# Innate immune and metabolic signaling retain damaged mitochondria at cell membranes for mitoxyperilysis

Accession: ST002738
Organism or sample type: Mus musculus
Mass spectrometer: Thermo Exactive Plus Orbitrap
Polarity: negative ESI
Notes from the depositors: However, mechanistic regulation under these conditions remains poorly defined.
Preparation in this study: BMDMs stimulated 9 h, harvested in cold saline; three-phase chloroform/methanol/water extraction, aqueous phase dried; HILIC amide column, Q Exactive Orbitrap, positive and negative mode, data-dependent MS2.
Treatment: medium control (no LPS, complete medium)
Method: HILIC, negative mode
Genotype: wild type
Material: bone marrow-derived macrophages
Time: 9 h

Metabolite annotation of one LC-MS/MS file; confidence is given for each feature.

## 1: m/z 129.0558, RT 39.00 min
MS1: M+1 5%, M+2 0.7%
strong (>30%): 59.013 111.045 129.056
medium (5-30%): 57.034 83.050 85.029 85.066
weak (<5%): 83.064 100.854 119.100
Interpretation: The ion is C6H9O3-. Confidence 1.00.
Peaks:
57.034: C3H5O-
59.013: C2H3O2-
83.050: C5H7O-
85.029: C4H5O2-
85.066: C5H9O-
111.045: C6H7O2-
129.056: C6H9O3- (precursor)

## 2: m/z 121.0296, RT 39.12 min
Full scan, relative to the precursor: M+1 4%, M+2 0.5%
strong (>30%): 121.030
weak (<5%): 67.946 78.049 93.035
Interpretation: The ion is C7H5O2-. Confidence 1.00.
Peaks:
93.035: C6H5O-
121.030: C7H5O2- (precursor)

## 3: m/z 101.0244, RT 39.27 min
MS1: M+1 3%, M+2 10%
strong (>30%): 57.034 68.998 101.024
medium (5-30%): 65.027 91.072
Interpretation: The ion is C4H5O3-. Confidence 1.00.
Peaks:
57.034: C3H5O-
68.998: C3HO2-
101.024: C4H5O3- (precursor)

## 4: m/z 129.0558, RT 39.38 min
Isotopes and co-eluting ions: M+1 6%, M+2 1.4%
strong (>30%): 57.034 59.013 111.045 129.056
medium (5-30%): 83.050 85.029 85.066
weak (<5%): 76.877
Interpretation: The ion is C6H9O3-. Confidence 1.00.
Peaks:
57.034: C3H5O-
59.013: C2H3O2-
83.050: C5H7O-
85.029: C4H5O2-
85.066: C5H9O-
111.045: C6H7O2-
129.056: C6H9O3- (precursor)

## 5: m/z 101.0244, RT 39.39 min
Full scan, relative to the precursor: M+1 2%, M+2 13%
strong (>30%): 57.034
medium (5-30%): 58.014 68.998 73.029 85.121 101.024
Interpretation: The ion is C4H5O3-. Confidence 1.00.
Peaks:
57.034: C3H5O-
68.998: C3HO2-
73.029: C3H5O2-
101.024: C4H5O3- (precursor)

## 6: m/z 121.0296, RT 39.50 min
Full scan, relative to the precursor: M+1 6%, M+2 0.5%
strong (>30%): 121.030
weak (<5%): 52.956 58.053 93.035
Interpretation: The ion is C7H5O2-. Confidence 1.00.
Peaks:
93.035: C6H5O-
121.030: C7H5O2- (precursor)

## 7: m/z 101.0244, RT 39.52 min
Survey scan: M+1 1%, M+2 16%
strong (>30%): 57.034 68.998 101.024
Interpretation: The ion is C4H5O3-. Confidence 1.00.
Peaks:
57.034: C3H5O-
68.998: C3HO2-
101.024: C4H5O3- (precursor)

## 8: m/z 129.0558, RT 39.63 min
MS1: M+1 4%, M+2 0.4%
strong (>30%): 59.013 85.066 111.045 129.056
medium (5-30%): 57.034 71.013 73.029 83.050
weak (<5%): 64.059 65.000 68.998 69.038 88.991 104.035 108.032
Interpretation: The ion is C6H9O3-. Confidence 1.00.
Peaks:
57.034: C3H5O-
59.013: C2H3O2-
68.998: C3HO2-
71.013: C3H3O2-
73.029: C3H5O2-
83.050: C5H7O-
85.066: C5H9O-
111.045: C6H7O2-
129.056: C6H9O3- (precursor)

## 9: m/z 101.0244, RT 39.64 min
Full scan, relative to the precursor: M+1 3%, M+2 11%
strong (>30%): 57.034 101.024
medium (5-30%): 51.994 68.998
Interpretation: The ion is C4H5O3-. Confidence 1.00.
Peaks:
57.034: C3H5O-
68.998: C3HO2-
101.024: C4H5O3- (precursor)

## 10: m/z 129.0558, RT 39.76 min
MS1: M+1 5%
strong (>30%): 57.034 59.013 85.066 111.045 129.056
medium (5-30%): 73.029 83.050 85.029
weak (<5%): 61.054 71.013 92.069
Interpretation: The ion is C6H9O3-. Confidence 1.00.
Peaks:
57.034: C3H5O-
59.013: C2H3O2-
71.013: C3H3O2-
73.029: C3H5O2-
83.050: C5H7O-
85.029: C4H5O2-
85.066: C5H9O-
111.045: C6H7O2-
129.056: C6H9O3- (precursor)

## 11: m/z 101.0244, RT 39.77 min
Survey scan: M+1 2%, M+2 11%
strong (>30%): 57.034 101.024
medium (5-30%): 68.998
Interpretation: The ion is C4H5O3-. Confidence 1.00.
Peaks:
57.034: C3H5O-
68.998: C3HO2-
101.024: C4H5O3- (precursor)

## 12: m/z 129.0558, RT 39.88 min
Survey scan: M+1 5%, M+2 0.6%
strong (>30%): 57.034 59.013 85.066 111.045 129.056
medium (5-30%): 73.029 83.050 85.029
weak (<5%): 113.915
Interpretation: The ion is C6H9O3-. Confidence 1.00.
Peaks:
57.034: C3H5O-
59.013: C2H3O2-
73.029: C3H5O2-
83.050: C5H7O-
85.029: C4H5O2-
85.066: C5H9O-
111.045: C6H7O2-
129.056: C6H9O3- (precursor)

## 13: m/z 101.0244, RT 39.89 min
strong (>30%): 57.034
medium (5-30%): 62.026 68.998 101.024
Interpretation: The ion is C4H5O3-. Confidence 1.00.
Peaks:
57.034: C3H5O-
68.998: C3HO2-
101.024: C4H5O3- (precursor)

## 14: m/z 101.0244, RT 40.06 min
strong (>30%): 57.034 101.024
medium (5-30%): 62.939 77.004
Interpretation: The ion is C4H5O3-. Confidence 1.00.
Peaks:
57.034: C3H5O-
101.024: C4H5O3- (precursor)

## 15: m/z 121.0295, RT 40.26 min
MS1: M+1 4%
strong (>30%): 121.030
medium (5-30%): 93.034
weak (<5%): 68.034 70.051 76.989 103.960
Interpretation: The ion is C7H5O2-. Confidence 1.00.
Peaks:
93.034: C6H5O-
121.030: C7H5O2- (precursor)

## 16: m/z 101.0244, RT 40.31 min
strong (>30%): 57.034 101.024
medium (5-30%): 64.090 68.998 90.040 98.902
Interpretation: The ion is C4H5O3-. Confidence 1.00.
Peaks:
57.034: C3H5O-
68.998: C3HO2-
101.024: C4H5O3- (precursor)

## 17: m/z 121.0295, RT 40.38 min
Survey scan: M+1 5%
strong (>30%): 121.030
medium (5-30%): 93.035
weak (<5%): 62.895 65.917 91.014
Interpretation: The ion is C7H5O2-. Confidence 1.00.
Peaks:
93.035: C6H5O-
121.030: C7H5O2- (precursor)

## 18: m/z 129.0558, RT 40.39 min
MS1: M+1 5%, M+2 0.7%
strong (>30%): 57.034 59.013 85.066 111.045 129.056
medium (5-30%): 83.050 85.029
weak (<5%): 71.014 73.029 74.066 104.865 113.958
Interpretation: The ion is C6H9O3-. Confidence 1.00.
Peaks:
57.034: C3H5O-
59.013: C2H3O2-
71.014: C3H3O2-
73.029: C3H5O2-
83.050: C5H7O-
85.029: C4H5O2-
85.066: C5H9O-
111.045: C6H7O2-
129.056: C6H9O3- (precursor)

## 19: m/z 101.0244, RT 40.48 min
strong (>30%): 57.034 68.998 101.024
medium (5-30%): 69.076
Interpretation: The ion is C4H5O3-. Confidence 1.00.
Peaks:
57.034: C3H5O-
68.998: C3HO2-
101.024: C4H5O3- (precursor)

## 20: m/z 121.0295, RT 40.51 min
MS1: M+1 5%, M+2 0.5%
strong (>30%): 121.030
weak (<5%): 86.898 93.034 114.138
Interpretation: The ion is C7H5O2-. Confidence 1.00.
Peaks:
93.034: C6H5O-
121.030: C7H5O2- (precursor)
